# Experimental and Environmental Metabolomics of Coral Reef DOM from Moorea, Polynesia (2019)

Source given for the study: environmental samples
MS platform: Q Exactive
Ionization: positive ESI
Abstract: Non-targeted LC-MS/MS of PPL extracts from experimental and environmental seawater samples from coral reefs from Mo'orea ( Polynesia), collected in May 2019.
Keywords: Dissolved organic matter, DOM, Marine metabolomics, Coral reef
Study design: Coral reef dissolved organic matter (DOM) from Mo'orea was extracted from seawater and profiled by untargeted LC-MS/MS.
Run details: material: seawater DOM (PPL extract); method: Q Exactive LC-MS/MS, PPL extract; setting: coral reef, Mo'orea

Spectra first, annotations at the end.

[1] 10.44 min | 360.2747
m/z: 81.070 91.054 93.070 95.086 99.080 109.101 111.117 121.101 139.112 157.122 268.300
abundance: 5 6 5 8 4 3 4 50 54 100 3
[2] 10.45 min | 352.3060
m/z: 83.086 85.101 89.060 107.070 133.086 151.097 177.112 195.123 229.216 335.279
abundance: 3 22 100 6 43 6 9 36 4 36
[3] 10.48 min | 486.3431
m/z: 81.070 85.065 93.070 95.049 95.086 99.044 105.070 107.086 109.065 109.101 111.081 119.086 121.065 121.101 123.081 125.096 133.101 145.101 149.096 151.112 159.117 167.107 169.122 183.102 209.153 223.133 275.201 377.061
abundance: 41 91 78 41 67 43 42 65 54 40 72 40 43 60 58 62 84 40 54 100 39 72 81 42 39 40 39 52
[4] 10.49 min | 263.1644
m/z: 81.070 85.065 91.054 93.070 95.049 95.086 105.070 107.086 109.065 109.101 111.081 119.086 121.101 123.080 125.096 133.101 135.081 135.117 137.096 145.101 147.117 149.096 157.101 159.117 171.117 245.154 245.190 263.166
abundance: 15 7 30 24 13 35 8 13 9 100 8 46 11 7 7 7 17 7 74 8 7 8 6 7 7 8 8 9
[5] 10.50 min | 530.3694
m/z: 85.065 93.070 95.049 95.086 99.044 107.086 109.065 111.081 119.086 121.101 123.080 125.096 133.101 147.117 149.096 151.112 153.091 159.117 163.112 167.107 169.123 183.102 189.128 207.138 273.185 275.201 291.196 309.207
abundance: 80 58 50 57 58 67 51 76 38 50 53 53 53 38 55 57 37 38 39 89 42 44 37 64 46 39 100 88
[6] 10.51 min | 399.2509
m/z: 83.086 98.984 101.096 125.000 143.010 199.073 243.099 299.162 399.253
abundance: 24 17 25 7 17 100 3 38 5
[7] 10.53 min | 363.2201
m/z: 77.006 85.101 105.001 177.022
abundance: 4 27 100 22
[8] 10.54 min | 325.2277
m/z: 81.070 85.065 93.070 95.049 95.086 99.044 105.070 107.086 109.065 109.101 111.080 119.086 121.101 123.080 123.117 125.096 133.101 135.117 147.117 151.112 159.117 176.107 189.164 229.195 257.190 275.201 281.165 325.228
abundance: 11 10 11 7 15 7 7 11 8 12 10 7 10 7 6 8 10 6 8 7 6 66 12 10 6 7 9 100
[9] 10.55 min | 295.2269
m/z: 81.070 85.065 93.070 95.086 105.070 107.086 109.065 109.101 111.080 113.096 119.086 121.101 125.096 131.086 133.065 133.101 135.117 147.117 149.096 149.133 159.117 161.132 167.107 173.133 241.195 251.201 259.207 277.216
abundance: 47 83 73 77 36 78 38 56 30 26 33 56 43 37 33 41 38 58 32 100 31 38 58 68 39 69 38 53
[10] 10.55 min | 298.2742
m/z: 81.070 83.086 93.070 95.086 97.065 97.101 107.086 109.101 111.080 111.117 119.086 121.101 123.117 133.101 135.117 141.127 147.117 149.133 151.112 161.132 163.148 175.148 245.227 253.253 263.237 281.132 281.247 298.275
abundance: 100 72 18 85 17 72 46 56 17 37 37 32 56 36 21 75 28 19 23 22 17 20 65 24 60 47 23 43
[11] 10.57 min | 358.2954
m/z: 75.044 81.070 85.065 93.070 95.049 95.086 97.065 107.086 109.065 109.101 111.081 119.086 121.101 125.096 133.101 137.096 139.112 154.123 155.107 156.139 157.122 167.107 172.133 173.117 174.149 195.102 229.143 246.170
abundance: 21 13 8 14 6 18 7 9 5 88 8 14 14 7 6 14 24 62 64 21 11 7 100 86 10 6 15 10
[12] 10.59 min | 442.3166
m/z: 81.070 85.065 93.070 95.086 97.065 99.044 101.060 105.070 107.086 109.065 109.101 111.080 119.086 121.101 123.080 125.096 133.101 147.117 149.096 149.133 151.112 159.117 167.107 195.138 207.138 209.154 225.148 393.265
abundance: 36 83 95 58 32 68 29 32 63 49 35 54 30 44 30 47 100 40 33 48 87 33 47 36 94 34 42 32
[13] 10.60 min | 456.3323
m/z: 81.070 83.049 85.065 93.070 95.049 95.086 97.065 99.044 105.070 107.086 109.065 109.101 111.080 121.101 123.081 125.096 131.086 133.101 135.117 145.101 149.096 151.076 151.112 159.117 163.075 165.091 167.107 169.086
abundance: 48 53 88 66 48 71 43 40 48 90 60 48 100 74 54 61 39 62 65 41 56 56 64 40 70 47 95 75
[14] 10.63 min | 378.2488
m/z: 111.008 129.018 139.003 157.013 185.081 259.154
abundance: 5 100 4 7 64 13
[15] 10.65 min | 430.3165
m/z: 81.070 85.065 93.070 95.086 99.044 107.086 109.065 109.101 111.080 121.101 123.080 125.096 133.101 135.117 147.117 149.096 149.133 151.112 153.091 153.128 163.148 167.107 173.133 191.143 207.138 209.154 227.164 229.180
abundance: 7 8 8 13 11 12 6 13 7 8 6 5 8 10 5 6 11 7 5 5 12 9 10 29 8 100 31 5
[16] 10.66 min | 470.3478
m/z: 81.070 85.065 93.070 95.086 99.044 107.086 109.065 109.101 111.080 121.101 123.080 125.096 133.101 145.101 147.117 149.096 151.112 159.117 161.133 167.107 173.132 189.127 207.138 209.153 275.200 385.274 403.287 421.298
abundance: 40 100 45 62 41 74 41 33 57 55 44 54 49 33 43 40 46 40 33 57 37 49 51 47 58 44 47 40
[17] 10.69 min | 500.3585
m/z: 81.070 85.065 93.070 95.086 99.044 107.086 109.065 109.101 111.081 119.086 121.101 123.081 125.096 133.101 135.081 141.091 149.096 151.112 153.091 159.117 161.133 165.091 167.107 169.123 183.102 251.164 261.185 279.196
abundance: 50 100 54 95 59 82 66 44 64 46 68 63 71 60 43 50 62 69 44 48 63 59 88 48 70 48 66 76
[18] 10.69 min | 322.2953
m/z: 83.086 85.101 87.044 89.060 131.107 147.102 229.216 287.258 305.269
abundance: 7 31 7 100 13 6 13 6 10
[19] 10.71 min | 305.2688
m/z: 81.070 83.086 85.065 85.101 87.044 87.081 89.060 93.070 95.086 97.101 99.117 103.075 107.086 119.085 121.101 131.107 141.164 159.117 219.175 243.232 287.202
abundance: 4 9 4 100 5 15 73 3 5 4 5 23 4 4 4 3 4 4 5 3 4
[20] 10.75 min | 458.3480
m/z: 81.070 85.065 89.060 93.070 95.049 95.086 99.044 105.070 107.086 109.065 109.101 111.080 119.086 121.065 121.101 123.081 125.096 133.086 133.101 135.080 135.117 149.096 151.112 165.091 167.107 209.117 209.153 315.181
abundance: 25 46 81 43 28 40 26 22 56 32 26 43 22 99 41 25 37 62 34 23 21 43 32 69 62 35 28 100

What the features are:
1 (360.2747): Likely formula C19H34O5 ([M+NH4]+, ion C19H38NO5+).
Assigned peaks: 157.122 C9H17O2+; 139.112 C9H15O+; 111.117 C8H15+; 99.080 C6H11O+; 95.086 C7H11+; 93.070 C7H9+; 91.054 C7H7+; 81.070 C6H9+
2 (352.3060): Likely formula C18H38O5 ([M+NH4]+, ion C18H42NO5+). Likely class: Organooxygen compounds.
Assigned peaks: 335.279 C18H39O5+ (loss of NH3); 195.123 C8H19O5+; 107.070 C4H11O3+; 85.101 C6H13+
Candidates for C18H38O5 [M+NH4]+, with the chance of each: 2-[2-[2-(2-decoxyethoxy)ethoxy]ethoxy]ethanol, CCCCCCCCCCOCCOCCOCCOCCO, p=0.37; 2-[2-[2-[2-(8-methylnonoxy)ethoxy]ethoxy]ethoxy]ethanol, CC(C)CCCCCCCOCCOCCOCCOCCO, p=0.05; not listed, p=0.58
3 (486.3431): Likely formula C26H44O7 ([M+NH4]+, ion C26H48NO7+).
Assigned peaks: 223.133 C13H19O3+; 209.153 C13H21O2+; 183.102 C10H15O3+; 169.122 C10H17O2+; 159.117 C12H15+; 119.086 C9H11+; 111.081 C7H11O+; 109.101 C8H13+; 109.065 C7H9O+; 107.086 C8H11+; 105.070 C8H9+; 99.044 C5H7O2+; 95.086 C7H11+; 95.049 C6H7O+; 93.070 C7H9+; 85.065 C5H9O+; 81.070 C6H9+
4 (263.1644): Composition C16H23O3+; not identified further.
Assigned peaks: 263.166 C16H23O3+ (precursor); 245.154 C16H21O2+ (loss of H2O); 171.117 C13H15+ (loss of C3H8O3); 159.117 C12H15+; 157.101 C12H13+; 135.117 C10H15+; 119.086 C9H11+; 111.081 C7H11O+; 109.101 C8H13+; 109.065 C7H9O+; 107.086 C8H11+; 105.070 C8H9+; 95.086 C7H11+; 95.049 C6H7O+; 93.070 C7H9+; 91.054 C7H7+; 85.065 C5H9O+; 81.070 C6H9+
5 (530.3694): Likely formula C28H48O8 ([M+NH4]+, ion C28H52NO8+).
Assigned peaks: 309.207 C18H29O4+; 291.196 C18H27O3+; 275.201 C18H27O2+; 273.185 C18H25O2+; 207.138 C13H19O2+; 189.128 C13H17O+; 183.102 C10H15O3+; 169.123 C10H17O2+; 163.112 C11H15O+; 159.117 C12H15+; 119.086 C9H11+; 111.081 C7H11O+; 109.065 C7H9O+; 107.086 C8H11+; 99.044 C5H7O2+; 95.086 C7H11+; 95.049 C6H7O+; 93.070 C7H9+; 85.065 C5H9O+
6 (399.2509): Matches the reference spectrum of Tri(butoxyethyl)phosphate. Formula C18H39O7P, ion [M+H]+, structure CCCCOCCOP(=O)(OCCOCCCC)OCCOCCCC. Class: Organic acids and derivatives > Organic phosphoric acids and derivatives.
Assigned peaks: 399.253 C18H40O7P+ (precursor); 299.162 C12H28O6P+; 243.099 C8H20O6P+; 199.073 C6H16O5P+; 143.010 C2H8O5P+; 125.000 C2H6O4P+; 101.096 C6H13O+; 98.984 H4O4P+; 83.086 C6H11+
7 (363.2201): Likely formula C18H34O5S ([M+H]+, ion C18H35O5S+).
Assigned peaks: 177.022 C6H9O4S+; 105.001 C3H5O2S+; 85.101 C6H13+
Candidates for C18H34O5S [M+H]+, with the chance of each: CCCCCCCCCCCCOC(=O)CCS(=O)CCC(=O)O (in silico), p=0.12; not listed, p=0.88
8 (325.2277): Composition C21H29N2O+; not identified further. Likely class: Benzene and substituted derivatives.
Assigned peaks: 325.228 C21H29N2O+ (precursor); 281.165 C18H21N2O+ (loss of C3H8); 257.190 C18H25O+ (loss of C3H4N2); 229.195 C17H25+ (loss of C4H4N2O); 189.164 C14H21+; 176.107 C11H14NO+; 159.117 C12H15+; 135.117 C10H15+; 123.117 C9H15+; 119.086 C9H11+; 111.080 C7H11O+; 109.101 C8H13+; 109.065 C7H9O+; 107.086 C8H11+; 105.070 C8H9+; 95.086 C7H11+; 95.049 C6H7O+; 93.070 C7H9+; 85.065 C5H9O+; 81.070 C6H9+
9 (295.2269): Composition C18H31O3+; not identified further.
Assigned peaks: 277.216 C18H29O2+ (loss of H2O); 259.207 C18H27O+ (loss of 2 H2O); 251.201 C16H27O2+ (loss of C2H4O); 241.195 C18H25+ (loss of 3 H2O); 161.132 C12H17+; 159.117 C12H15+; 149.133 C11H17+; 135.117 C10H15+; 133.065 C9H9O+; 119.086 C9H11+; 113.096 C7H13O+; 111.080 C7H11O+; 109.101 C8H13+; 109.065 C7H9O+; 107.086 C8H11+; 105.070 C8H9+; 95.086 C7H11+; 93.070 C7H9+; 85.065 C5H9O+; 81.070 C6H9+
10 (298.2742): Composition C18H36NO2+; not identified further. Likely class: Fatty Acyls.
Assigned peaks: 298.275 C18H36NO2+ (precursor); 281.247 C18H33O2+ (loss of NH3); 263.237 C18H31O+ (loss of H2O + NH3); 253.253 C17H33O+ (loss of CH3NO); 245.227 C18H29+ (loss of 2 H2O + NH3); 163.148 C12H19+; 161.132 C12H17+; 149.133 C11H17+; 141.127 C9H17O+; 135.117 C10H15+; 123.117 C9H15+; 119.086 C9H11+; 111.117 C8H15+; 111.080 C7H11O+; 109.101 C8H13+; 107.086 C8H11+; 97.101 C7H13+; 97.065 C6H9O+; 95.086 C7H11+; 93.070 C7H9+; 83.086 C6H11+; 81.070 C6H9+
11 (358.2954): Composition C20H40NO4+; not identified further.
Assigned peaks: 246.170 C12H24NO4+; 229.143 C12H21O4+; 195.102 C11H15O3+; 174.149 C9H20NO2+; 173.117 C9H17O3+; 172.133 C9H18NO2+; 157.122 C9H17O2+; 156.139 C9H18NO+; 155.107 C9H15O2+; 154.123 C9H16NO+; 139.112 C9H15O+; 119.086 C9H11+; 111.081 C7H11O+; 109.101 C8H13+; 109.065 C7H9O+; 107.086 C8H11+; 97.065 C6H9O+; 95.086 C7H11+; 95.049 C6H7O+; 93.070 C7H9+; 85.065 C5H9O+; 81.070 C6H9+; 75.044 C3H7O2+
12 (442.3166): Likely formula C24H40O6 ([M+NH4]+, ion C24H44NO6+).
Assigned peaks: 393.265 C23H37O5+ (loss of CH7NO); 225.148 C13H21O3+; 209.154 C13H21O2+; 207.138 C13H19O2+; 195.138 C12H19O2+; 159.117 C12H15+; 149.133 C11H17+; 119.086 C9H11+; 111.080 C7H11O+; 109.101 C8H13+; 109.065 C7H9O+; 107.086 C8H11+; 105.070 C8H9+; 101.060 C5H9O2+; 99.044 C5H7O2+; 97.065 C6H9O+; 95.086 C7H11+; 93.070 C7H9+; 85.065 C5H9O+; 81.070 C6H9+
13 (456.3323): Ion formula probably C25H46NO6+.
Assigned peaks: 169.086 C9H13O3+; 163.075 C10H11O2+; 159.117 C12H15+; 151.076 C9H11O2+; 135.117 C10H15+; 111.080 C7H11O+; 109.101 C8H13+; 109.065 C7H9O+; 107.086 C8H11+; 105.070 C8H9+; 99.044 C5H7O2+; 97.065 C6H9O+; 95.086 C7H11+; 95.049 C6H7O+; 93.070 C7H9+; 85.065 C5H9O+; 83.049 C5H7O+; 81.070 C6H9+
14 (378.2488): Level 2: Tributyl citrate | C18H32O7 | [M+NH4]+ | CCCCOC(=O)C(O)(CC(=O)OCCCC)CC(=O)OCCCC. (Organic acids and derivatives / Carboxylic acids and derivatives).
Assigned peaks: 259.154 C13H23O5+; 185.081 C9H13O4+; 157.013 C6H5O5+; 129.018 C5H5O4+; 111.008 C5H3O3+
15 (430.3165): Likely formula C23H40O6 ([M+NH4]+, ion C23H44NO6+).
Assigned peaks: 229.180 C13H25O3+; 227.164 C13H23O3+; 209.154 C13H21O2+; 207.138 C13H19O2+; 191.143 C13H19O+; 173.133 C13H17+; 163.148 C12H19+; 153.128 C10H17O+; 149.133 C11H17+; 135.117 C10H15+; 111.080 C7H11O+; 109.101 C8H13+; 109.065 C7H9O+; 107.086 C8H11+; 99.044 C5H7O2+; 95.086 C7H11+; 93.070 C7H9+; 85.065 C5H9O+; 81.070 C6H9+
16 (470.3478): Likely formula C26H44O6 ([M+NH4]+, ion C26H48NO6+).
Assigned peaks: 385.274 C25H37O3+ (loss of CH11NO3); 209.153 C13H21O2+; 207.138 C13H19O2+; 189.127 C13H17O+; 173.132 C13H17+; 161.133 C12H17+; 159.117 C12H15+; 111.080 C7H11O+; 109.101 C8H13+; 109.065 C7H9O+; 107.086 C8H11+; 99.044 C5H7O2+; 95.086 C7H11+; 93.070 C7H9+; 85.065 C5H9O+; 81.070 C6H9+
17 (500.3585): Likely formula C27H46O7 ([M+NH4]+, ion C27H50NO7+).
Assigned peaks: 279.196 C17H27O3+; 261.185 C17H25O2+; 251.164 C15H23O3+; 183.102 C10H15O3+; 169.123 C10H17O2+; 161.133 C12H17+; 159.117 C12H15+; 141.091 C8H13O2+; 119.086 C9H11+; 111.081 C7H11O+; 109.101 C8H13+; 109.065 C7H9O+; 107.086 C8H11+; 99.044 C5H7O2+; 95.086 C7H11+; 93.070 C7H9+; 85.065 C5H9O+; 81.070 C6H9+
18 (322.2953): Likely formula C17H36O4 ([M+NH4]+, ion C17H40NO4+).
Assigned peaks: 305.269 C17H37O4+ (loss of NH3); 287.258 C17H35O3+ (loss of H2O + NH3); 229.216 C14H29O2+ (loss of C3H11NO2); 147.102 C7H15O3+; 131.107 C7H15O2+; 87.044 C4H7O2+; 85.101 C6H13+; 83.086 C6H11+
Candidates for C17H36O4 [M+NH4]+, with the chance of each: CCCCCCCCCCOCCOCCOCC(C)O (in silico), p=0.16; not listed, p=0.84
19 (305.2688): Likely formula C17H36O4 ([M+H]+, ion C17H37O4+). Likely class: Organooxygen compounds.
Assigned peaks: 141.164 C10H21+; 103.075 C5H11O2+; 99.117 C7H15+; 97.101 C7H13+; 95.086 C7H11+; 87.081 C5H11O+; 87.044 C4H7O2+; 85.101 C6H13+; 83.086 C6H11+
20 (458.3480): Ion formula probably C25H48NO6+.
Assigned peaks: 315.181 C16H27O6+; 209.153 C13H21O2+; 209.117 C12H17O3+; 135.117 C10H15+; 119.086 C9H11+; 111.080 C7H11O+; 109.101 C8H13+; 109.065 C7H9O+; 107.086 C8H11+; 105.070 C8H9+; 99.044 C5H7O2+; 95.086 C7H11+; 95.049 C6H7O+; 93.070 C7H9+; 85.065 C5H9O+; 81.070 C6H9+
